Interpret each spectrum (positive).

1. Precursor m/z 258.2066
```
> 226.1805(100) <C13H24NO2+ (loss of CH4O)>
> 180.1749(23) <C12H22N+ (loss of C2H6O3)>
> 163.1484(23) <C12H19+ (loss of C2H9NO3)>
> 181.1589(11) <C12H21O+ (loss of C2H7NO2)>
> 81.0702(11) <C6H9+>
> 95.0857(10) <C7H11+>
> 173.1328(9) <C13H17+ (loss of CH11NO3)>
> 107.0857(8) <C8H11+>
> 208.1699(8) <C13H22NO+ (loss of CH6O2)>
> 83.0858(8) <C6H11+>
> 121.1013(7) <C9H13+>
> 97.1014(6) <C7H13+>
> 223.1697(5) <C14H23O2+ (loss of H2O + NH3)>
> 198.1855(5) <C12H24NO+ (loss of C2H4O2)>
```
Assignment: Ion formula C14H28NO3+; adduct and structure open. Likely class: Fatty Acyls. Retention time: 9.3 min.

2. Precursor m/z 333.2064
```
> 181.1014(100) <C14H13+>
> 155.0857(63) <C12H11+>
> 333.2059(42) <precursor>
> 95.0857(35) <C7H11+>
> 315.1959(34) <C20H27O3+ (loss of H2O)>
> 107.0857(29) <C8H11+>
> 119.0857(29) <C9H11+>
> 109.1013(24) <C8H13+>
> 157.1015(21) <C12H13+>
> 81.0701(20) <C6H9+>
> 93.0700(20) <C7H9+>
> 159.1171(20) <C12H15+>
> 95.0493(19) <C6H7O+>
> 105.0700(19) <C8H9+>
```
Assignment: Ion formula C20H29O4+; adduct and structure open. Retention time: 9.3 min.

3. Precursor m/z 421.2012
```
> 171.0807(100) <C12H11O+>
> 357.1853(60) <C25H25O2+ (loss of CH2O2 + H2O)>
> 143.0858(38) <C11H11+>
> 171.1170(29) <C13H15+>
> 297.1640(25) <C23H21+>
> 339.1748(23) <C25H23O+ (loss of CH6O4)>
> 145.1015(22) <C11H13+>
> 245.1175(21) <C15H17O3+>
> 173.0964(20) <C12H13O+>
> 227.1072(16) <C15H15O2+>
> 155.0857(16) <C12H11+>
> 197.0964(15) <C14H13O+>
> 185.0965(15) <C13H13O+>
> 129.0700(15) <C10H9+>
```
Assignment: Ion formula C26H29O5+; adduct and structure open. Retention time: 9.3 min.

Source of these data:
Source given for the study: environmental samples
Mass spectrometer: Q Exactive
Preparation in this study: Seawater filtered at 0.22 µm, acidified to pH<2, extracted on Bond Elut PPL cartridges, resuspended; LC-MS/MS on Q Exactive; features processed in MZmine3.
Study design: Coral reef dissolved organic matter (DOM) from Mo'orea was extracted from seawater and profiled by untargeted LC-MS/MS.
Method: Q Exactive LC-MS/MS, PPL extract
Material: seawater DOM (PPL extract)
Setting: coral reef, Mo'orea
Dataset: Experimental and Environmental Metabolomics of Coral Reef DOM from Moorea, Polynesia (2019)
